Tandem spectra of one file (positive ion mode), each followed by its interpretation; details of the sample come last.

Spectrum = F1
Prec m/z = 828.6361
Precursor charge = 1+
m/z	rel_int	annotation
184.026	204
685.608	80	C45H81O4+ loss of C2H10NO4P
686.743	135
687.625	999	C45H83O4+ loss of C2H8NO4P
769.560	50
$$$$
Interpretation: Lipid: PE 42:2 (C47H90NO8P, [M+H]+). Observed at 62.0 min.

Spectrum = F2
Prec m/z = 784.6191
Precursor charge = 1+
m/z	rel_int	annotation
184.072	999	C5H15NO4P+
364.259	53	C18H39NO4P+
390.275	52	C20H41NO4P+
392.290	65	C20H43NO4P+
393.334	300	C25H45O3+
395.349	293	C25H47O3+
421.365	302	C27H49O3+
$$$$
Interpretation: Ion formula C45H87NO7P+; adduct and structure open. Likely class: Glycerophospholipids. Confidence 1.00. Observed at 63.3 min.

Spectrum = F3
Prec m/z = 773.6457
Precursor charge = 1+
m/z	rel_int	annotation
184.072	825	C5H15NO4P+
185.076	45
264.267	667	C18H34N+
392.386	263	C26H50NO+
614.619	999	C42H80NO+ loss of C2H10NO5P
632.630	435	C42H82NO2+ loss of C2H8NO4P
$$$$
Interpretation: Ion formula C44H90N2O6P+; adduct and structure open. Likely class: Organic phosphoric acids and derivatives. Confidence 1.00. Observed at 63.5 min.

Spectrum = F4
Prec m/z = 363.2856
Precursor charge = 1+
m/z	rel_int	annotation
93.069	71	C7H9+
95.085	185	C7H11+
107.085	57	C8H11+
109.101	116	C8H13+
119.085	44	C9H11+
121.100	89	C9H13+
123.116	50	C9H15+
131.085	37	C10H11+
133.100	40	C10H13+
135.116	73	C10H15+
147.116	32	C11H15+
149.131	44	C11H17+
163.147	43	C12H19+
173.132	38	C13H17+ loss of C10H22O3
187.147	32	C14H19+ loss of C9H20O3
271.240	89	C20H31+ loss of C3H8O3
289.251	138	C20H33O+ loss of C3H6O2
363.287	999	C23H39O3+ precursor
$$$$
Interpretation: Ion formula C23H39O3+; adduct and structure open. Likely class: Glycerolipids. Confidence 1.00. Observed at 62.0 min.

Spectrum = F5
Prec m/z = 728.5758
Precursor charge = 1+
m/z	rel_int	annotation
91.054	120	C7H7+
93.069	103	C7H9+
95.085	205	C7H11+
105.069	89	C8H9+
109.101	169	C8H13+
117.069	112	C9H9+
119.085	126	C9H11+
121.100	82	C9H13+
131.085	133	C10H11+
133.100	92	C10H13+
145.100	92	C11H13+
146.981	98
159.116	96	C12H15+
184.072	168	C9H12O4+•
239.236	100	C16H31O+
383.313	999	C23H43O4+
455.314	282	C29H43O4+
623.499	112	C41H67O4+ loss of C4H11NO2
$$$$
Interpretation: Ion formula probably C45H78NO6+. Observed at 62.1 min.

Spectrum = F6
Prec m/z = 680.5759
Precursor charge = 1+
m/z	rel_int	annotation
95.085	219	C7H11+
109.101	77	C8H13+
121.101	43	C9H13+
123.116	45	C9H15+
137.132	88	C10H17+
155.142	280	C10H19O+
263.235	101	C18H31O+
383.314	506	C23H43O4+
463.376	57	C29H51O4+
491.407	999	C31H55O4+ loss of C10H23NO2
$$$$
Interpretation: Lipid: TG 38:2 (C41H74O6, [M+NH4]+). Observed at 62.4 min.

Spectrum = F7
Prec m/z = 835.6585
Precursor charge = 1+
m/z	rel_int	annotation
146.981	152	C2H5NaO4P+
184.072	290
652.596	134	C42H79NNaO2+ loss of C5H14NO4P
653.600	999
777.593	280
$$$$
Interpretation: Lipid SM 42:2;O2 (C47H93N2O6P, [M+Na]+); chains and positions are not fixed. Confidence 0.98. Observed at 62.8 min.

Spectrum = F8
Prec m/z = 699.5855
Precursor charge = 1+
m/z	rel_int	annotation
95.085	177	C7H11+
107.085	61	C8H11+
109.101	104	C8H13+
121.100	199	C9H13+
131.084	59	C10H11+
133.100	66	C10H13+
135.116	120	C10H15+
145.100	81	C11H13+
149.131	62	C11H17+
203.178	59	C15H23+
217.194	71	C16H25+
325.288	58	C24H37+
339.287	540	C21H39O3+
343.297	999	C24H39O+
417.334	212	C27H45O3+
607.543	64	C42H71O2+ loss of C3H8O3
681.576	102	C45H77O4+ loss of H2O
699.587	580	C45H79O5+ precursor
$$$$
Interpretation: C45H79O5+; most likely C45H78O5 as [M+H]+. No structure assigned. Likely class: Glycerolipids. Confidence 0.99. Observed at 62.6 min.

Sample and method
Source: Mus musculus
Preparation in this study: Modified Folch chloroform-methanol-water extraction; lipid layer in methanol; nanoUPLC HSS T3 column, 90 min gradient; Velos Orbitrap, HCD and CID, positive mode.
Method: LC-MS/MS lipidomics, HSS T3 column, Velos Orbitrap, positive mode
Strain: C57BL/6J
Material: lung
Dataset: Lipidomics reveals dramatic lipid compositional changes in the maturing postnatal lung
